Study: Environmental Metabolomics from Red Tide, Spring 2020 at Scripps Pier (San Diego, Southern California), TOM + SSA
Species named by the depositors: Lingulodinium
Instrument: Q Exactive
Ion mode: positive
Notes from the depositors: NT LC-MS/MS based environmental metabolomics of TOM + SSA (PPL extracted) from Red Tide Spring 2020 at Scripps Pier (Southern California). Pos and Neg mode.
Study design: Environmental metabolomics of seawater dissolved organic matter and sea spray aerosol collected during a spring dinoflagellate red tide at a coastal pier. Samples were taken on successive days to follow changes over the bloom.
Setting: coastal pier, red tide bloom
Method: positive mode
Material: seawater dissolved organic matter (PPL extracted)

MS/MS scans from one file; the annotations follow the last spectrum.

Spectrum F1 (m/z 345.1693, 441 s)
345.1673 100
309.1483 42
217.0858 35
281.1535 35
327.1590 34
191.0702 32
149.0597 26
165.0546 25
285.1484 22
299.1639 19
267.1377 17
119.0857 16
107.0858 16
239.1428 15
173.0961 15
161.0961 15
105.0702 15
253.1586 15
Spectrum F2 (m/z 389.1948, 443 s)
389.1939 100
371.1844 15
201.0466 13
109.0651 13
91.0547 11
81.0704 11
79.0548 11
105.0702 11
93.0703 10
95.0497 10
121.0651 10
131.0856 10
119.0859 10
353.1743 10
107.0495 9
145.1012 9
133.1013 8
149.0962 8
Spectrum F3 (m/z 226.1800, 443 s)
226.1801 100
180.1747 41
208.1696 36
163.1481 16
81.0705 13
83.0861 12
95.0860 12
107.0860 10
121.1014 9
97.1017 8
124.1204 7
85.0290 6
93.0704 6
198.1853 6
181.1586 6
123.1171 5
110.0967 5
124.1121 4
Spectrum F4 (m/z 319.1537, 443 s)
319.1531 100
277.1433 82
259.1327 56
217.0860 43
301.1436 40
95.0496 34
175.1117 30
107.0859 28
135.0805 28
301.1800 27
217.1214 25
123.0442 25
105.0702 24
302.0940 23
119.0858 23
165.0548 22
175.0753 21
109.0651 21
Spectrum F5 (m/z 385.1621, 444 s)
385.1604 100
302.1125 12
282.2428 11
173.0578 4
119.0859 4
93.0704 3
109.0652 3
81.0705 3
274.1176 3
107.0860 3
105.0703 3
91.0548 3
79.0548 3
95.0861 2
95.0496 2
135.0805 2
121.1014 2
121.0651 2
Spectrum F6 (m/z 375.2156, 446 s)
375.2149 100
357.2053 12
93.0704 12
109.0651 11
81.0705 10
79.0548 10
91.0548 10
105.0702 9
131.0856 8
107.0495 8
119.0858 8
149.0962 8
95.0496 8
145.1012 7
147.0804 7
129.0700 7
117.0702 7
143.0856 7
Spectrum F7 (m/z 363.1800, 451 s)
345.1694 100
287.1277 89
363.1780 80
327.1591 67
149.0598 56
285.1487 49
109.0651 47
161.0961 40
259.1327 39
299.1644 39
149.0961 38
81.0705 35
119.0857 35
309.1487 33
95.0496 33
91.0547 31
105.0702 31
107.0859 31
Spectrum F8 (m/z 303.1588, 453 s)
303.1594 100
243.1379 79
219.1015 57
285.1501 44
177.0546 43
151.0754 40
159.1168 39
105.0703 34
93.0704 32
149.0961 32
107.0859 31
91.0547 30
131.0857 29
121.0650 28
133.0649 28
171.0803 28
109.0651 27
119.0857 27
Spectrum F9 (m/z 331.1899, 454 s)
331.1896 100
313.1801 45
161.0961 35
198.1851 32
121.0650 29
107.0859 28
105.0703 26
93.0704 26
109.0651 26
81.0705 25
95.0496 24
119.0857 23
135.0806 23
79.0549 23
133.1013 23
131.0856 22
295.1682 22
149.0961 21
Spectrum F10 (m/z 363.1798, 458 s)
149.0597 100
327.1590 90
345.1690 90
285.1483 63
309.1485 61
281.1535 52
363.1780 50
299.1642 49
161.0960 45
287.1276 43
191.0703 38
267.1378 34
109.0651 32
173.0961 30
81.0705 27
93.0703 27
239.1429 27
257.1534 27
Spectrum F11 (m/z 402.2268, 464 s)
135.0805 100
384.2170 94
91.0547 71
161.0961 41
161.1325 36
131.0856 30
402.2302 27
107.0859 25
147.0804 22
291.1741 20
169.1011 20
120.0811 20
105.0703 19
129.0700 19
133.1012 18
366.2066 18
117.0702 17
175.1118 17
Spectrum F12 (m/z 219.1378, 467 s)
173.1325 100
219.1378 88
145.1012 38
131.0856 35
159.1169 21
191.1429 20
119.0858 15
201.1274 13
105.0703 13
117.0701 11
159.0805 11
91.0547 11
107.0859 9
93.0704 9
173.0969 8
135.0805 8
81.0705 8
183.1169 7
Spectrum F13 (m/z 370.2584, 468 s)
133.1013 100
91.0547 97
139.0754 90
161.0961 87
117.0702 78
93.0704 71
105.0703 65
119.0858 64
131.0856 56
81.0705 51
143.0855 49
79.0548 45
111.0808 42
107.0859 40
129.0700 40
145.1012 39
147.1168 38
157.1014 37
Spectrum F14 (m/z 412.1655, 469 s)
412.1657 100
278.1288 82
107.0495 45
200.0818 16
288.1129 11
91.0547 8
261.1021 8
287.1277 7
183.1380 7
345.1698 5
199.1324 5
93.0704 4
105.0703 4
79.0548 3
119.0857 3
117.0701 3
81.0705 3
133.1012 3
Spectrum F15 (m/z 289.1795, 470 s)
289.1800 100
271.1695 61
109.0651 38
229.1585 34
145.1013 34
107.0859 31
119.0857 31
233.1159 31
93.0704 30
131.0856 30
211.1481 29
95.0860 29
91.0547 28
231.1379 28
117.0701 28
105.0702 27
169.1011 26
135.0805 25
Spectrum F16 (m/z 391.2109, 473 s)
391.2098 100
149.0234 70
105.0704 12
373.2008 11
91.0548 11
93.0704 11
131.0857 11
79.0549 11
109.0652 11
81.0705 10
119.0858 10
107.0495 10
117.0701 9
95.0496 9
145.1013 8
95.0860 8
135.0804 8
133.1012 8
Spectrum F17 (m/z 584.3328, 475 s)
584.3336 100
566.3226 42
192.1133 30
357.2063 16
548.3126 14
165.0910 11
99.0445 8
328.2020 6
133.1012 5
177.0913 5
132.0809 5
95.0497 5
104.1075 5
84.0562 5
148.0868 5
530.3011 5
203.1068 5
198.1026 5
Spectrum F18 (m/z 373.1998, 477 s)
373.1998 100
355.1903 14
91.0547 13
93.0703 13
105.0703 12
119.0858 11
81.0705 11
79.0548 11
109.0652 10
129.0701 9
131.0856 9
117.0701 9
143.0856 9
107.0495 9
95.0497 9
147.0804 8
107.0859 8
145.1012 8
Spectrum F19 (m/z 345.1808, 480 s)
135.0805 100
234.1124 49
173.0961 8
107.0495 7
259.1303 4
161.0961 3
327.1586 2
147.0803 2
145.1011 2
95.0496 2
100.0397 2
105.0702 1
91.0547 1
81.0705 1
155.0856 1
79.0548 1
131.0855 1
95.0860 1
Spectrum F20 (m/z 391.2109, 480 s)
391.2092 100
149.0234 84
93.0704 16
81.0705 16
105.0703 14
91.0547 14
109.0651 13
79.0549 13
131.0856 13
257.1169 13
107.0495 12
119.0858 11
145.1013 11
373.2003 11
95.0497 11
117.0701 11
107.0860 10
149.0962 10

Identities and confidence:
F1 (345.1693): No annotation.
F2 (389.1948): Ion formula C22H29O6+; adduct and structure open.
Annotated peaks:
  m/z 79.0548 C6H7+
  m/z 81.0704 C6H9+
  m/z 91.0547 C7H7+
  m/z 93.0703 C7H9+
  m/z 95.0497 C6H7O+
  m/z 105.0702 C8H9+
  m/z 107.0495 C7H7O+
  m/z 109.0651 C7H9O+
  m/z 119.0859 C9H11+
  m/z 121.0651 C8H9O+
  m/z 131.0856 C10H11+
  m/z 133.1013 C10H13+
  m/z 145.1012 C11H13+
  m/z 149.0962 C10H13O+
  m/z 353.1743 C22H25O4+
  m/z 371.1844 C22H27O5+
  m/z 389.1939 C22H29O6+ (precursor)
F3 (226.1800): Ion formula C13H24NO2+; adduct and structure open.
Annotated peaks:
  m/z 81.0705 C6H9+
  m/z 83.0861 C6H11+
  m/z 85.0290 C4H5O2+
  m/z 93.0704 C7H9+
  m/z 95.0860 C7H11+
  m/z 97.1017 C7H13+
  m/z 107.0860 C8H11+
  m/z 110.0967 C7H12N+
  m/z 121.1014 C9H13+
  m/z 123.1171 C9H15+
  m/z 124.1121 C8H14N+
  m/z 163.1481 C12H19+
  m/z 180.1747 C12H22N+
  m/z 181.1586 C12H21O+
  m/z 198.1853 C12H24NO+
  m/z 208.1696 C13H22NO+
  m/z 226.1801 C13H24NO2+ (precursor)
F4 (319.1537): Ion formula C18H23O5+; adduct and structure open.
Annotated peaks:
  m/z 95.0496 C6H7O+
  m/z 105.0702 C8H9+
  m/z 107.0859 C8H11+
  m/z 109.0651 C7H9O+
  m/z 119.0858 C9H11+
  m/z 123.0442 C7H7O2+
  m/z 135.0805 C9H11O+
  m/z 165.0548 C9H9O3+
  m/z 175.0753 C11H11O2+
  m/z 175.1117 C12H15O+
  m/z 217.0860 C13H13O3+
  m/z 259.1327 C16H19O3+
  m/z 277.1433 C16H21O4+
  m/z 301.1436 C18H21O4+
  m/z 319.1531 C18H23O5+ (precursor)
Structure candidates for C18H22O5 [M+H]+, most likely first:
  Laurycolactone A, CC1=CC(=O)C2(C)C1CC(=O)C1(C)C3C(=O)OC(C3C)C(O)C21 0.12
  3-hydroxy-5,17-dioxo-4,5-secoestra-2,10-diene-3-oic acid, CC12CCC3C(=CC=C(O)C(=O)O)C(=O)CCC3C1CCC2=O 0.03
  something else 0.85
F5 (385.1621): C20H26NaO6+; most likely C20H26O6 as [M+Na]+. No structure assigned.
Annotated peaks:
  m/z 79.0548 C6H7+
  m/z 81.0705 C6H9+
  m/z 91.0548 C7H7+
  m/z 93.0704 C7H9+
  m/z 95.0496 C6H7O+
  m/z 95.0861 C7H11+
  m/z 105.0703 C8H9+
  m/z 107.0860 C8H11+
  m/z 109.0652 C7H9O+
  m/z 119.0859 C9H11+
  m/z 121.0651 C8H9O+
  m/z 121.1014 C9H13+
  m/z 135.0805 C9H11O+
  m/z 173.0578 C9H10NaO2+
  m/z 274.1176 C14H19NaO4+•
  m/z 302.1125 C15H19NaO5+•
  m/z 385.1604 C20H26NaO6+ (precursor)
Structure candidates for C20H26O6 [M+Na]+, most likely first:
  Enmein, C=C1C(=O)C23CC1CCC2C12COC(O)C1C(C)(C)C(O)CC2OC3=O 0.06
  Secoisolariciresinol, COc1cc(CC(CO)C(CO)Cc2ccc(O)c(OC)c2)ccc1O 0.04
  something else 0.90
F6 (375.2156): C22H31O5+; most likely C22H30O5 as [M+H]+. No structure assigned.
Annotated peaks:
  m/z 79.0548 C6H7+
  m/z 81.0705 C6H9+
  m/z 91.0548 C7H7+
  m/z 93.0704 C7H9+
  m/z 95.0496 C6H7O+
  m/z 105.0702 C8H9+
  m/z 107.0495 C7H7O+
  m/z 109.0651 C7H9O+
  m/z 117.0702 C9H9+
  m/z 119.0858 C9H11+
  m/z 129.0700 C10H9+
  m/z 131.0856 C10H11+
  m/z 143.0856 C11H11+
  m/z 145.1012 C11H13+
  m/z 147.0804 C10H11O+
  m/z 149.0962 C10H13O+
  m/z 357.2053 C22H29O4+
  m/z 375.2149 C22H31O5+ (precursor)
F7 (363.1800): No annotation.
F8 (303.1588): Ion formula C18H23O4+; adduct and structure open.
Annotated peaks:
  m/z 91.0547 C7H7+
  m/z 93.0704 C7H9+
  m/z 105.0703 C8H9+
  m/z 107.0859 C8H11+
  m/z 109.0651 C7H9O+
  m/z 119.0857 C9H11+
  m/z 121.0650 C8H9O+
  m/z 131.0857 C10H11+
  m/z 133.0649 C9H9O+
  m/z 149.0961 C10H13O+
  m/z 151.0754 C9H11O2+
  m/z 159.1168 C12H15+
  m/z 171.0803 C12H11O+
  m/z 177.0546 C10H9O3+
  m/z 219.1015 C13H15O3+
  m/z 243.1379 C16H19O2+
  m/z 303.1594 C18H23O4+ (precursor)
F9 (331.1899): Ion formula C20H27O4+; adduct and structure open.
Annotated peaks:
  m/z 79.0549 C6H7+
  m/z 81.0705 C6H9+
  m/z 93.0704 C7H9+
  m/z 95.0496 C6H7O+
  m/z 105.0703 C8H9+
  m/z 107.0859 C8H11+
  m/z 109.0651 C7H9O+
  m/z 119.0857 C9H11+
  m/z 121.0650 C8H9O+
  m/z 131.0856 C10H11+
  m/z 133.1013 C10H13+
  m/z 135.0806 C9H11O+
  m/z 149.0961 C10H13O+
  m/z 161.0961 C11H13O+
  m/z 313.1801 C20H25O3+
  m/z 331.1896 C20H27O4+ (precursor)
F10 (363.1798): Unassigned.
F11 (402.2268): Ion formula C23H32NO5+; adduct and structure open.
Annotated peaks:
  m/z 91.0547 C7H7+
  m/z 105.0703 C8H9+
  m/z 107.0859 C8H11+
  m/z 117.0702 C9H9+
  m/z 129.0700 C10H9+
  m/z 131.0856 C10H11+
  m/z 133.1012 C10H13+
  m/z 135.0805 C9H11O+
  m/z 147.0804 C10H11O+
  m/z 161.0961 C11H13O+
  m/z 161.1325 C12H17+
  m/z 169.1011 C13H13+
  m/z 175.1118 C12H15O+
  m/z 291.1741 C21H23O+
  m/z 366.2066 C23H28NO3+
  m/z 384.2170 C23H30NO4+
  m/z 402.2302 C23H32NO5+ (precursor)
F12 (219.1378): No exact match. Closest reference: parthenolide, C=C1C(=O)OC2C1CCC(C)=CCCC1(C)OC21 ([M+H-H2O]+ 231.1380), shifted by -12.0000 (-C). That gives C14H19O2+. Treat the relationship as a lead only.
Annotated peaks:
  m/z 81.0705 C6H9+
  m/z 91.0547 C7H7+
  m/z 93.0704 C7H9+
  m/z 105.0703 C8H9+
  m/z 107.0859 C8H11+
  m/z 117.0701 C9H9+
  m/z 119.0858 C9H11+
  m/z 131.0856 C10H11+
  m/z 135.0805 C9H11O+
  m/z 145.1012 C11H13+
  m/z 159.0805 C11H11O+
  m/z 159.1169 C12H15+
  m/z 173.0969 C12H13O+
  m/z 173.1325 C13H17+
  m/z 183.1169 C14H15+
  m/z 191.1429 C13H19O+
  m/z 201.1274 C14H17O+
  m/z 219.1378 C14H19O2+ (precursor)
F13 (370.2584): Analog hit: 7-hydroxy-1,4a-dimethyl-9-oxo-7-propan-2-yl-2,3,4,4b,5,6,10,10a-octahydrophenanthrene-1-carboxylic acid | CC(C)C1(O)C=C2C(=O)CC3C(C)(C(=O)O)CCCC3(C)C2CC1 | [M+NH4]+ | delta +18.0106 | +H2O. Ion formula C20H36NO5+. The link is tentative.
Annotated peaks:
  m/z 79.0548 C6H7+
  m/z 81.0705 C6H9+
  m/z 91.0547 C7H7+
  m/z 93.0704 C7H9+
  m/z 105.0703 C8H9+
  m/z 107.0859 C8H11+
  m/z 111.0808 C7H11O+
  m/z 117.0702 C9H9+
  m/z 119.0858 C9H11+
  m/z 129.0700 C10H9+
  m/z 131.0856 C10H11+
  m/z 133.1013 C10H13+
  m/z 139.0754 C8H11O2+
  m/z 143.0855 C11H11+
  m/z 145.1012 C11H13+
  m/z 147.1168 C11H15+
  m/z 157.1014 C12H13+
  m/z 161.0961 C11H13O+
F14 (412.1655): C25H21N3O3, [M+H]+: Coelenteramide or an isomer (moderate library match). OC(Cc1ccc(O)cc1)=Nc1ncc(-c2ccc(O)cc2)nc1Cc1ccccc1. Belongs to Benzenoids / Benzene and substituted derivatives.
Annotated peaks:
  m/z 91.0547 C7H7+
  m/z 107.0495 C7H7O+
  m/z 200.0818 C11H10N3O+
  m/z 261.1021 C17H13N2O+
  m/z 278.1288 C17H16N3O+
  m/z 288.1129 C18H14N3O+
  m/z 412.1657 C25H22N3O3+ (precursor)
F15 (289.1795): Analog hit: 7-hydroxy-1,4a-dimethyl-9-oxo-7-propan-2-yl-2,3,4,4b,5,6,10,10a-octahydrophenanthrene-1-carboxylic acid | CC(C)C1(O)C=C2C(=O)CC3C(C)(C(=O)O)CCCC3(C)C2CC1 | [M+H-H2O]+ | delta -28.0313 | -C2H4. That gives C18H25O3+. The formula is firmer than the structure.
Annotated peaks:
  m/z 91.0547 C7H7+
  m/z 93.0704 C7H9+
  m/z 95.0860 C7H11+
  m/z 105.0702 C8H9+
  m/z 107.0859 C8H11+
  m/z 117.0701 C9H9+
  m/z 119.0857 C9H11+
  m/z 131.0856 C10H11+
  m/z 135.0805 C9H11O+
  m/z 145.1013 C11H13+
  m/z 169.1011 C13H13+
  m/z 211.1481 C16H19+
  m/z 271.1695 C18H23O2+
  m/z 289.1800 C18H25O3+ (precursor)
F16 (391.2109): Ion formula C22H31O6+; adduct and structure open. Another ion of the same compound would help confirm this.
Annotated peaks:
  m/z 79.0549 C6H7+
  m/z 81.0705 C6H9+
  m/z 91.0548 C7H7+
  m/z 93.0704 C7H9+
  m/z 95.0496 C6H7O+
  m/z 95.0860 C7H11+
  m/z 105.0704 C8H9+
  m/z 107.0495 C7H7O+
  m/z 109.0652 C7H9O+
  m/z 117.0701 C9H9+
  m/z 119.0858 C9H11+
  m/z 131.0857 C10H11+
  m/z 133.1012 C10H13+
  m/z 135.0804 C9H11O+
  m/z 145.1013 C11H13+
  m/z 149.0234 C8H5O3+
  m/z 373.2008 C22H29O5+
  m/z 391.2098 C22H31O6+ (precursor)
F17 (584.3328): Ion formula C32H46N3O7+; adduct and structure open.
Annotated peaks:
  m/z 84.0562 C3H6N3+
  m/z 95.0497 C6H7O+
  m/z 99.0445 C5H7O2+
  m/z 104.1075 C5H14NO+
  m/z 132.0809 C9H10N+
  m/z 133.1012 C10H13+
  m/z 148.0868 C8H10N3+
  m/z 165.0910 C10H13O2+
  m/z 177.0913 C11H13O2+
  m/z 192.1133 C10H14N3O+
  m/z 198.1026 C12H12N3+
  m/z 203.1068 C13H15O2+
  m/z 328.2020 C19H26N3O2+
  m/z 357.2063 C22H29O4+
  m/z 530.3011 C32H40N3O4+
  m/z 548.3126 C32H42N3O5+
  m/z 566.3226 C32H44N3O6+
  m/z 584.3336 C32H46N3O7+ (precursor)
Structure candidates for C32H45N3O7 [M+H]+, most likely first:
  CCNC(CCC1=CCNC(N)=C1)COc1cc(C2CC(O)CC(CCc3ccc(O)c(OC)c3)O2)cc(OC)c1O 0.10
  something else 0.90
F18 (373.1998): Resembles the [M+H]+ spectrum of Canrenoic acid (CC12CCC(=O)C=C1C=CC1C2CCC2(C)C1CCC2(O)CCC(=O)O, m/z 359.2217); the precursor differs by +O -H2. Likely C22H28O5, observed as [M+H]+. The scaffold is a hypothesis.
Annotated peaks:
  m/z 79.0548 C6H7+
  m/z 81.0705 C6H9+
  m/z 91.0547 C7H7+
  m/z 93.0703 C7H9+
  m/z 95.0497 C6H7O+
  m/z 105.0703 C8H9+
  m/z 107.0495 C7H7O+
  m/z 107.0859 C8H11+
  m/z 109.0652 C7H9O+
  m/z 117.0701 C9H9+
  m/z 119.0858 C9H11+
  m/z 129.0701 C10H9+
  m/z 131.0856 C10H11+
  m/z 143.0856 C11H11+
  m/z 145.1012 C11H13+
  m/z 147.0804 C10H11O+
  m/z 373.1998 C22H29O5+ (precursor)
F19 (345.1808): Ion formula C19H25N2O4+; adduct and structure open.
Annotated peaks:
  m/z 107.0495 C7H7O+
  m/z 135.0805 C9H11O+
  m/z 173.0961 C12H13O+
  m/z 234.1124 C13H16NO3+
F20 (391.2109): Unknown.
